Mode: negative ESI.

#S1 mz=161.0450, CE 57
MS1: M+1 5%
* 161.0448 (7) = precursor
* 99.0442 (15) = C5H7O2- loss of CH2O3
* 87.0079 (100) = C3H3O3- loss of C3H6O2
* 73.0286 (6) = C3H5O2- loss of C3H4O3
Call: Ion formula C6H9O5-; adduct and structure open. Retention time: 93 s.

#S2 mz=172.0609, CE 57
* 128.0710 (100) = C6H10NO2- loss of CO2
* 115.9200 (39)
* 99.9250 (96)
* 88.0396 (87) = C3H6NO2- loss of C4H4O2
Call: Ion C7H10NO4-, likely [M-H]- of C7H11NO4; structure open. Retention time: 89 s.
Ranked candidates for C7H11NO4 [M-H]-: 2-(2-oxobutanoylamino)propanoic acid, CCC(=O)C(=O)NC(C)C(=O)O, p=26%; something else, p=74%

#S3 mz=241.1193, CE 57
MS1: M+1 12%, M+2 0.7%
* 241.1194 (100) = precursor
* 197.1293 (42) = C10H17N2O2- loss of CO2
* 141.1027 (11) = C7H13N2O-
* 130.0865 (5) = C6H12NO2-
* 127.0506 (2) = C5H7N2O2-
* 112.0395 (4) = C5H6NO2-
* 82.0290 (16) = C4H4NO-
* 70.0287 (4) = C3H4NO-
Call: Ion C11H17N2O4-, likely [M-H]- of C11H18N2O4; structure open. Retention time: 96 s.
Ranked candidates for C11H18N2O4 [M-H]-: Pyroglutamylleucine, CC(C)CC(NC(=O)C1CCC(=O)N1)C(=O)O, p=41%; PyroglutamylIsoleucine, CCC(C)C(NC(=O)C1CCC(=O)N1)C(=O)O, p=28%; 2-[(5-oxopyrrolidine-2-carbonyl)amino]hexanoic acid, CCCCC(NC(=O)C1CCC(=O)N1)C(=O)O, p=5%; something else, p=26%

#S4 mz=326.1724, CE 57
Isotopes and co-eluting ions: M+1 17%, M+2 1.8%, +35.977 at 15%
* 326.1723 (100) = precursor
* 282.1837 (7)
* 218.8689 (4)
* 209.0921 (13) = C10H13N2O3-
* 188.1032 (4) = C7H14N3O3-
* 183.1136 (7) = C9H15N2O2-
* 171.1489 (9) = C9H19N2O-
* 166.0865 (6) = C9H12NO2-
* 156.9617 (4)
* 127.0505 (5) = C5H7N2O2-
* 116.0710 (47) = C5H10NO2-
* 112.9839 (5)
* 82.0287 (5) = C4H4NO-
* 81.9141 (4)
* 73.0940 (3)
* 68.9946 (9)
Call: Ion formula C15H24N3O5-; adduct and structure open. Retention time: 93 s.

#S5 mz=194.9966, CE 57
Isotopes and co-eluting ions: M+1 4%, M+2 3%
* 194.9964 (47) = precursor
* 80.9643 (100) = HO3S-
Call: Ion C5H7O6S-, likely [M-H]- of C5H8O6S; structure open. Retention time: 93 s.
Ranked candidates for C5H8O6S [M-H]-: O=C(O)C(=O)CCCS(=O)(=O)O (in silico), p=7%; 2-oxo-4-sulfopentanoic acid, CC(CC(=O)C(=O)O)S(=O)(=O)O, p=5%; COC(=O)C(=O)CCS(=O)(=O)O (in silico), p=3%; something else, p=85%

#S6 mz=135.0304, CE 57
* 135.0315 (76) = precursor
* 108.0387 (19)
* 108.0319 (6)
* 107.0353 (8) = C4H3N4- loss of CO
* 93.0277 (8)
* 92.0245 (100) = C4H2N3- loss of HNCO
* 66.0088 (6)
* 65.0136 (17) = C3HN2- loss of C2H2N2O
Call: Ion formula C5H3N4O-; adduct and structure open. Retention time: 99 s.

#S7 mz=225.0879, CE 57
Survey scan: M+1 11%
* 225.0880 (100) = precursor
* 207.0770 (3) = C10H11N2O3- loss of H2O
* 181.0976 (36) = C9H13N2O2- loss of CO2
* 179.0824 (5) = C9H11N2O2- loss of CH2O2
* 167.0455 (11) = C7H7N2O3- loss of C3H6O
* 165.0663 (20) = C8H9N2O2- loss of C2H4O2
* 153.0663 (9) = C7H9N2O2- loss of C3H4O2
* 125.0349 (9) = C5H5N2O2-
* 124.0393 (2) = C6H6NO2-
* 113.0713 (5) = C5H9N2O-
* 112.0396 (7) = C5H6NO2-
* 97.0397 (2) = C4H5N2O-
* 84.0444 (3) = C4H6NO-
* 81.9520 (2)
* 79.9564 (2)
* 77.9652 (2)
* 71.0126 (6) = C3H3O2-
* 67.0179 (4) = C4H3O-
* 59.0129 (4) = C2H3O2-
Call: Ion formula C10H13N2O4-; adduct and structure open. Class: Carboxylic acids and derivatives. Retention time: 91 s.

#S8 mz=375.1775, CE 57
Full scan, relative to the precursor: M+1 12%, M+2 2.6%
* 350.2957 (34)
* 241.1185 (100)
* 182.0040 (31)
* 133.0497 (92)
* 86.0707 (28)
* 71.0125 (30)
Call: Unassigned. Retention time: 95 s.

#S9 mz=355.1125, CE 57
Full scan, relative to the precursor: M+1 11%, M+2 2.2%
* 213.8986 (8)
* 112.9849 (100) = C2F3O2-
* 68.9948 (100) = CF3-
* 56.9492 (8)
Call: Ion C13H18F3N2O6-, likely [M+CF3COO]- of C11H18N2O4; structure open. Class: Carboxylic acids and derivatives. Another ion of the same compound would help confirm this. Retention time: 96 s.

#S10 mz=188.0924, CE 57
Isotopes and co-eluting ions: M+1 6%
* 188.0921 (87) = precursor
* 170.0818 (29) = C8H12NO3- loss of H2O
* 144.1026 (12) = C7H14NO2- loss of CO2
* 118.0500 (100) = C4H8NO3- loss of C4H6O
* 116.0500 (7) = C8H6N- loss of H8O4
* 115.9199 (13)
* 115.1175 (6)
* 112.0760 (6) = C6H10NO- loss of C2H4O3
* 107.0925 (6)
* 102.0556 (12) = C4H8NO2- loss of C4H6O2
* 100.0392 (13) = C4H6NO2- loss of C4H8O2
* 99.9250 (24)
* 86.0603 (98) = C4H8NO-
* 73.8938 (6)
* 59.0130 (69) = C2H3O2-
* 52.9571 (6)
Call: Ion C8H14NO4-, likely [M-H]- of C8H15NO4; structure open. Retention time: 96 s.
Ranked candidates for C8H15NO4 [M-H]-: 2 -(Butylamido)-4-hydroxybutanoic acid, CCCC(=O)NC(CCO)C(=O)O, p=19%; 4-hydroxy-2-(2-methylpropanoylamino)butanoic acid, CC(C)C(=O)NC(CCO)C(=O)O (in silico), p=3%; something else, p=78%

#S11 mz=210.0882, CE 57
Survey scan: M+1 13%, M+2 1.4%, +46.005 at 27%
* 210.0882 (100) = precursor
* 192.0778 (5) = C9H10N3O2- loss of H2O
* 176.1439 (2)
* 172.8710 (2)
* 171.0816 (2)
* 167.0820 (13) = C8H11N2O2- loss of HNCO
* 165.0664 (7) = C8H9N2O2- loss of CH3NO
* 151.0507 (43) = C7H7N2O2- loss of C2H5NO
* 151.0139 (3)
* 150.0557 (4) = C8H8NO2- loss of CH4N2O
* 149.0715 (8) = C8H9N2O- loss of CH3NO2
* 124.0397 (2) = C6H6NO2- loss of C3H6N2O
* 113.0714 (19) = C5H9N2O- loss of C4H3NO2
* 111.0191 (2) = C4H3N2O2- loss of C5H9NO
* 98.0239 (7) = C4H4NO2-
* 96.0082 (21) = C4H2NO2-
* 80.9643 (5)
* 58.0287 (8) = C2H4NO-
Call: Ion formula C9H12N3O3-; adduct and structure open. Retention time: 90 s.

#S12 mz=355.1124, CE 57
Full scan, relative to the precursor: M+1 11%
* 293.8489 (13)
* 267.9324 (13)
* 262.9083 (13)
* 134.1575 (15)
* 112.9849 (100) = C2F3O2-
* 107.0817 (12) = C3H11N2O2-
* 68.9949 (80) = CF3-
* 64.0938 (13)
* 60.0056 (13)
Call: Ion C13H18F3N2O6-, likely [M+CF3COO]- of C11H18N2O4; structure open. Class: Carboxylic acids and derivatives. Another ion of the same compound would help confirm this. Retention time: 91 s.

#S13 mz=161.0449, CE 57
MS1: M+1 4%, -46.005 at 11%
* 161.0446 (8) = precursor
* 119.0339 (5) = C4H7O4- loss of C2H2O
* 99.0442 (12) = C5H7O2- loss of CH2O3
* 87.0078 (100) = C3H3O3- loss of C3H6O2
* 59.0129 (6) = C2H3O2-
Call: Ion formula C6H9O5-; adduct and structure open. Retention time: 98 s.

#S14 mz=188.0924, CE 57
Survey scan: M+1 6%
* 188.0922 (64) = precursor
* 170.0821 (20) = C8H12NO3- loss of H2O
* 144.1024 (12) = C7H14NO2- loss of CO2
* 144.0673 (5) = C6H10NO3- loss of C2H4O
* 141.8670 (5)
* 126.0554 (4) = C6H8NO2- loss of C2H6O2
* 118.0500 (75) = C4H8NO3- loss of C4H6O
* 115.9201 (8)
* 112.0758 (8) = C6H10NO- loss of C2H4O3
* 99.9251 (15)
* 98.0237 (8) = C4H4NO2- loss of C4H10O2
* 86.0602 (100) = C4H8NO-
Call: Ion C8H14NO4-, likely [M-H]- of C8H15NO4; structure open. Retention time: 92 s.
Ranked candidates for C8H15NO4 [M-H]-: 2 -(Butylamido)-4-hydroxybutanoic acid, CCCC(=O)NC(CCO)C(=O)O, p=20%; 4-hydroxy-2-(2-methylpropanoylamino)butanoic acid, CC(C)C(=O)NC(CCO)C(=O)O (in silico), p=3%; something else, p=77%

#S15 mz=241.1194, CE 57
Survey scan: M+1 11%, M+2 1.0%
* 241.1193 (100) = precursor
* 197.1502 (2)
* 197.1292 (43) = C10H17N2O2- loss of CO2
* 141.1027 (13) = C7H13N2O-
* 130.0866 (5) = C6H12NO2-
* 112.0395 (4) = C5H6NO2-
* 84.0446 (2) = C4H6NO-
* 82.0290 (17) = C4H4NO-
* 70.0288 (3) = C3H4NO-
Call: Ion C11H17N2O4-, likely [M-H]- of C11H18N2O4; structure open. Retention time: 91 s.
Ranked candidates for C11H18N2O4 [M-H]-: Pyroglutamylleucine, CC(C)CC(NC(=O)C1CCC(=O)N1)C(=O)O, p=41%; PyroglutamylIsoleucine, CCC(C)C(NC(=O)C1CCC(=O)N1)C(=O)O, p=28%; 2-[(5-oxopyrrolidine-2-carbonyl)amino]hexanoic acid, CCCCC(NC(=O)C1CCC(=O)N1)C(=O)O, p=5%; something else, p=26%

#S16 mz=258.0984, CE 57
* 214.1085 (100) = C10H16NO4- loss of CO2
* 196.0974 (17) = C10H14NO3- loss of CH2O3
* 170.1179 (52) = C9H16NO2- loss of C2O4
* 130.0864 (34) = C6H12NO2-
* 63.0952 (15)
Call: Ion C11H16NO6-, likely [M-H]- of C11H17NO6; structure open. Retention time: 97 s.

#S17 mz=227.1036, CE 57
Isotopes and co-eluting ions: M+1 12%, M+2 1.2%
* 227.1035 (100) = precursor
* 183.1134 (88) = C9H15N2O2- loss of CO2
* 140.1074 (4) = C8H14NO- loss of C2HNO3
* 138.0915 (4) = C8H12NO- loss of C2H3NO3
* 126.0426 (7)
* 124.0272 (4)
* 98.0237 (14) = C4H4NO2-
* 97.0397 (8) = C4H5N2O-
Call: Ion formula C10H15N2O4-; adduct and structure open. Class: Carboxylic acids and derivatives. Retention time: 90 s.

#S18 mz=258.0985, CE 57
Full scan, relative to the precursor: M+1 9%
* 258.1000 (14)
* 214.1081 (100) = C10H16NO4- loss of CO2
* 196.0965 (11) = C10H14NO3- loss of CH2O3
* 170.1183 (33) = C9H16NO2- loss of C2O4
* 158.1189 (9) = C8H16NO2- loss of C3O4
* 130.0863 (10) = C6H12NO2-
* 128.0705 (10) = C6H10NO2-
* 98.0119 (8)
* 67.9645 (7)
Call: Ion C11H16NO6-, likely [M-H]- of C11H17NO6; structure open. Class: Carboxylic acids and derivatives. Retention time: 93 s.

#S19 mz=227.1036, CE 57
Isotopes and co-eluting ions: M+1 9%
* 227.1036 (100) = precursor
* 183.1140 (69) = C9H15N2O2- loss of CO2
* 162.9991 (8)
* 142.9920 (9)
* 138.0922 (8) = C8H12NO- loss of C2H3NO3
* 134.1206 (7)
* 126.0432 (7)
* 98.0238 (55) = C4H4NO2-
* 92.9949 (13)
* 54.9207 (5)
* 54.9175 (6)
Call: Ion formula C10H15N2O4-; adduct and structure open. Retention time: 95 s.

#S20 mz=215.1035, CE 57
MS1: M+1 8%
* 215.1047 (68) = precursor
* 176.8525 (14)
* 171.1133 (20) = C8H15N2O2- loss of CO2
* 143.1182 (100) = C7H15N2O- loss of C2O3
* 140.0711 (14) = C7H10NO2- loss of C2H5NO2
* 127.0469 (11)
* 116.0715 (11) = C5H10NO2- loss of C4H5NO2
* 102.1250 (13)
* 74.0237 (35) = C2H4NO2-
* 58.0284 (13) = C2H4NO-
Call: Ion C9H15N2O4-, likely [M-H]- of C9H16N2O4; structure open. Retention time: 95 s.

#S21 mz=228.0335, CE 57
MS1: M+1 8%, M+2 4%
* 228.0303 (19) = precursor
* 184.0432 (100) = C8H10NO2S- loss of CO2
* 168.0329 (61)
* 156.0480 (38) = C7H10NOS- loss of C2O3
* 151.0629 (11)
* 150.0551 (94) = C8H8NO2- loss of CH2O2S
* 138.0557 (22) = C7H8NO2- loss of C2H2O2S
* 126.0552 (13) = C6H8NO2-
* 124.0392 (11) = C6H6NO2-
* 122.0599 (22) = C7H8NO-
* 108.0448 (13) = C6H6NO-
* 96.9591 (26) = HO4S-
* 89.9180 (10)
* 62.0644 (9)
Call: Ion C9H10NO4S-, likely [M-H]- of C9H11NO4S; structure open. Retention time: 96 s.

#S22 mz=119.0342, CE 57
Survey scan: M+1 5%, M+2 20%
* 119.0337 (15) = precursor
* 104.9400 (9)
* 74.9756 (9)
* 73.0284 (11) = C3H5O2- loss of CH2O2
* 59.0129 (100) = C2H3O2- loss of C2H4O2
Call: Ion formula C4H7O4-; adduct and structure open. Retention time: 94 s.

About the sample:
Mass spectrometer: Thermo Q Exactive HF hybrid Orbitrap
Medium: Brain Heart Infusion
Run type: medium control
Material: bacterial growth medium
Dose: 20 µM
Treatment: Trihexyphenidylhydrochloride
Study: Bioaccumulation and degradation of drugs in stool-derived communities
